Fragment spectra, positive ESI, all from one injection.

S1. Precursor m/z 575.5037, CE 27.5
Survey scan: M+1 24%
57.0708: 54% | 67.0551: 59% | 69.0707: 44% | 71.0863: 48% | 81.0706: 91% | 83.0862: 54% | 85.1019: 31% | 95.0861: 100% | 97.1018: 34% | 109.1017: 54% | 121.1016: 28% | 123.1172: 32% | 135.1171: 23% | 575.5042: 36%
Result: The ion is C37H67O4+. Class: Glycerolipids. Observed at 20.2 min.
Annotated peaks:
  m/z 57.0708 C4H9+
  m/z 67.0551 C5H7+
  m/z 69.0707 C5H9+
  m/z 71.0863 C5H11+
  m/z 81.0706 C6H9+
  m/z 83.0862 C6H11+
  m/z 85.1019 C6H13+
  m/z 95.0861 C7H11+
  m/z 97.1018 C7H13+
  m/z 109.1017 C8H13+
  m/z 575.5042 precursor

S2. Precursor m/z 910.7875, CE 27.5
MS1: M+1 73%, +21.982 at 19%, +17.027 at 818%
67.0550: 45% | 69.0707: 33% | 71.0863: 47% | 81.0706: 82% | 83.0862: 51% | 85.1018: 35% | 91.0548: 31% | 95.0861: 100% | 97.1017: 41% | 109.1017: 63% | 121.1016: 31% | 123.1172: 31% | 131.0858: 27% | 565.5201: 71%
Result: The ion is C58H104NO6+. Class: Glycerolipids. Observed at 20.2 min.
Annotated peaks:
  m/z 67.0550 C5H7+
  m/z 69.0707 C5H9+
  m/z 71.0863 C5H11+
  m/z 81.0706 C6H9+
  m/z 83.0862 C6H11+
  m/z 85.1018 C6H13+
  m/z 91.0548 C7H7+
  m/z 95.0861 C7H11+
  m/z 97.1017 C7H13+
  m/z 109.1017 C8H13+
  m/z 131.0858 C10H11+
  m/z 565.5201 C36H69O4+

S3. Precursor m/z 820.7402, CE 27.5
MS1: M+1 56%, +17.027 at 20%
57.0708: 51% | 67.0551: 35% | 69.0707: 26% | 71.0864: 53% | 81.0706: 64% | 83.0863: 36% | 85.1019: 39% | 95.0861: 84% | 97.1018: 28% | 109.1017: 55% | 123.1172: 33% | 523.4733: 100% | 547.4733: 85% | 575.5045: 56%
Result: Level 3: TG 48:2 | C51H94O6 | [M+NH4]+. Observed at 20.2 min.
Annotated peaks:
  m/z 57.0708 C4H9+
  m/z 67.0551 C5H7+
  m/z 69.0707 C5H9+
  m/z 71.0864 C5H11+
  m/z 81.0706 C6H9+
  m/z 83.0863 C6H11+
  m/z 85.1019 C6H13+
  m/z 95.0861 C7H11+
  m/z 97.1018 C7H13+
  m/z 109.1017 C8H13+
  m/z 523.4733 C33H63O4+
  m/z 547.4733 C35H63O4+
  m/z 575.5045 C37H67O4+

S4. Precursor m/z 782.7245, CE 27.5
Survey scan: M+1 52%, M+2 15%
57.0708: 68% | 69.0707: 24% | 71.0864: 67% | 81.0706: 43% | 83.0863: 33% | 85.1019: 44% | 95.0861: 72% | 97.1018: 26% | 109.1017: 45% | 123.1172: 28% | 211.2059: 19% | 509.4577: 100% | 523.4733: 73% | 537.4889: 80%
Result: [M+NH4]+ of TG 45:0, C48H92O6 (rule-based lipid annotation). Sum composition; the individual chains are not resolved. Observed at 20.2 min.
Annotated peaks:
  m/z 57.0708 C4H9+
  m/z 69.0707 C5H9+
  m/z 71.0864 C5H11+
  m/z 81.0706 C6H9+
  m/z 83.0863 C6H11+
  m/z 85.1019 C6H13+
  m/z 95.0861 C7H11+
  m/z 97.1018 C7H13+
  m/z 109.1017 C8H13+
  m/z 211.2059 C14H27O+
  m/z 509.4577 C32H61O4+
  m/z 523.4733 C33H63O4+
  m/z 537.4889 C34H65O4+

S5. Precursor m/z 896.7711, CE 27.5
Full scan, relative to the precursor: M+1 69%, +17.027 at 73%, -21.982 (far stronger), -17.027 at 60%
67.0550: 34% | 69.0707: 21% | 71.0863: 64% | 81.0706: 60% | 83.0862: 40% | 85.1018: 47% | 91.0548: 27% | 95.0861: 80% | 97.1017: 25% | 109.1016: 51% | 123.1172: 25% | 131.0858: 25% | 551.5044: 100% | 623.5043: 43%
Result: Ion C57H102NO6+, likely [M+NH4]+ of C57H98O6; structure open. Class: Glycerolipids. Observed at 20.2 min.
Annotated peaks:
  m/z 67.0550 C5H7+
  m/z 69.0707 C5H9+
  m/z 71.0863 C5H11+
  m/z 81.0706 C6H9+
  m/z 83.0862 C6H11+
  m/z 85.1018 C6H13+
  m/z 91.0548 C7H7+
  m/z 95.0861 C7H11+
  m/z 97.1017 C7H13+
  m/z 109.1016 C8H13+
  m/z 131.0858 C10H11+
  m/z 551.5044 C35H67O4+
  m/z 623.5043 C41H67O4+

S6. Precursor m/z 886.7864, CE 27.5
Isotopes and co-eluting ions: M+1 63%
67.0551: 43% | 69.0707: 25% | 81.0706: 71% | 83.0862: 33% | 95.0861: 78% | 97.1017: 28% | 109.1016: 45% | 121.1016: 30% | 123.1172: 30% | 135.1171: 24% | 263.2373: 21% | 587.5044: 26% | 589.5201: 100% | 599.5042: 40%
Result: Level 3: TG 53:4 | C56H100O6 | [M+NH4]+. Observed at 20.3 min.
Annotated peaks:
  m/z 67.0551 C5H7+
  m/z 69.0707 C5H9+
  m/z 81.0706 C6H9+
  m/z 83.0862 C6H11+
  m/z 95.0861 C7H11+
  m/z 97.1017 C7H13+
  m/z 109.1016 C8H13+
  m/z 263.2373 C18H31O+
  m/z 587.5044 C38H67O4+
  m/z 589.5201 C38H69O4+
  m/z 599.5042 C39H67O4+

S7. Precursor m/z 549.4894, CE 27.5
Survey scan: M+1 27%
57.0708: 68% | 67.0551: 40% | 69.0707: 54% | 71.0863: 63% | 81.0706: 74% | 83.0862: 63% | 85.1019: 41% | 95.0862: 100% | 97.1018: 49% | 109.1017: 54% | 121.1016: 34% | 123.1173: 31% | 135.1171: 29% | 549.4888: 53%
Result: Ion C35H65O4+, likely [M+H-H2O]+ of C35H66O5; structure open. Class: Glycerolipids. Observed at 20.2 min.
Annotated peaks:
  m/z 57.0708 C4H9+
  m/z 67.0551 C5H7+
  m/z 69.0707 C5H9+
  m/z 71.0863 C5H11+
  m/z 81.0706 C6H9+
  m/z 83.0862 C6H11+
  m/z 85.1019 C6H13+
  m/z 95.0862 C7H11+
  m/z 97.1018 C7H13+
  m/z 109.1017 C8H13+
  m/z 549.4888 precursor

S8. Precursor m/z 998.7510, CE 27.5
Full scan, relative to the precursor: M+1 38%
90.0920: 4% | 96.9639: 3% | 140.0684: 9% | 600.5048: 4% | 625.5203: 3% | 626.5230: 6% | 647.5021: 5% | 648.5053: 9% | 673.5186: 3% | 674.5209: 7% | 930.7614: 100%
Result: No confident match or formula. Observed at 20.3 min.

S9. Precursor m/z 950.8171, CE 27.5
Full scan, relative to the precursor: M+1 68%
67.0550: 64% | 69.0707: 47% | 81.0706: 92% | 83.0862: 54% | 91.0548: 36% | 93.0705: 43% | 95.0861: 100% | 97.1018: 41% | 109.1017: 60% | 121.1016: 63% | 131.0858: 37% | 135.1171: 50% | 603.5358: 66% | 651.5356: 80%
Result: Lipid: TG 58:7 (C61H104O6, [M+NH4]+). Observed at 20.2 min.
Annotated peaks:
  m/z 67.0550 C5H7+
  m/z 69.0707 C5H9+
  m/z 81.0706 C6H9+
  m/z 83.0862 C6H11+
  m/z 91.0548 C7H7+
  m/z 93.0705 C7H9+
  m/z 95.0861 C7H11+
  m/z 97.1018 C7H13+
  m/z 109.1017 C8H13+
  m/z 131.0858 C10H11+
  m/z 603.5358 C39H71O4+
  m/z 651.5356 C43H71O4+

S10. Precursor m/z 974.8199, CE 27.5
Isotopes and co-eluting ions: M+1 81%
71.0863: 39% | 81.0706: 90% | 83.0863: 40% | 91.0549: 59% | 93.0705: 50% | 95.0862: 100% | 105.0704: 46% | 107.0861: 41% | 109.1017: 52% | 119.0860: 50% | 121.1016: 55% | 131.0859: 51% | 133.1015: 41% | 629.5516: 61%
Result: The ion is C63H108NO6+. Class: Glycerolipids. Observed at 20.2 min.
Annotated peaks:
  m/z 71.0863 C5H11+
  m/z 81.0706 C6H9+
  m/z 83.0863 C6H11+
  m/z 91.0549 C7H7+
  m/z 93.0705 C7H9+
  m/z 95.0862 C7H11+
  m/z 105.0704 C8H9+
  m/z 107.0861 C8H11+
  m/z 109.1017 C8H13+
  m/z 119.0860 C9H11+
  m/z 131.0859 C10H11+
  m/z 133.1015 C10H13+
  m/z 629.5516 C41H73O4+

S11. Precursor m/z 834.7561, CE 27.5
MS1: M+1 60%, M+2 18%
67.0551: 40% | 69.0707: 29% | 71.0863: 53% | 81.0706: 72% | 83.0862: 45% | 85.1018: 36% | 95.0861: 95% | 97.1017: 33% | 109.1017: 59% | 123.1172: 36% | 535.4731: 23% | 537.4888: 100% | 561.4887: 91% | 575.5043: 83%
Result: Level 3: TG 49:2 | C52H96O6 | [M+NH4]+. Observed at 20.2 min.
Annotated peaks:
  m/z 67.0551 C5H7+
  m/z 69.0707 C5H9+
  m/z 71.0863 C5H11+
  m/z 81.0706 C6H9+
  m/z 83.0862 C6H11+
  m/z 85.1018 C6H13+
  m/z 95.0861 C7H11+
  m/z 97.1017 C7H13+
  m/z 109.1017 C8H13+
  m/z 535.4731 C34H63O4+
  m/z 537.4888 C34H65O4+
  m/z 561.4887 C36H65O4+
  m/z 575.5043 C37H67O4+

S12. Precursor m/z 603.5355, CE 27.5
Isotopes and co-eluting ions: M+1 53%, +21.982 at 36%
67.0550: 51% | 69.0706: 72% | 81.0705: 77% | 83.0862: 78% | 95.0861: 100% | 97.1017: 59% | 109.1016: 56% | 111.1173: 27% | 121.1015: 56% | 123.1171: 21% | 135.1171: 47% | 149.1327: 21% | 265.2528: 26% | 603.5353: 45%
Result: The ion is C39H71O4+. Class: Glycerolipids. Observed at 20.3 min.
Annotated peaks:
  m/z 67.0550 C5H7+
  m/z 69.0706 C5H9+
  m/z 81.0705 C6H9+
  m/z 83.0862 C6H11+
  m/z 95.0861 C7H11+
  m/z 97.1017 C7H13+
  m/z 109.1016 C8H13+
  m/z 111.1173 C8H15+
  m/z 603.5353 precursor

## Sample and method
Sample origin: Homo sapiens
MS platform: Thermo Q Exactive Orbitrap
Sample metadata: extract: hexane phase (neutral lipids); clinical group: healthy; material: adipose tissue; chromatography: Reversed phase; Thermo Accucore C18 (150 x 2.1mm,2.6um); sample source: Abdominal WAT; extraction phase: HEX
Study: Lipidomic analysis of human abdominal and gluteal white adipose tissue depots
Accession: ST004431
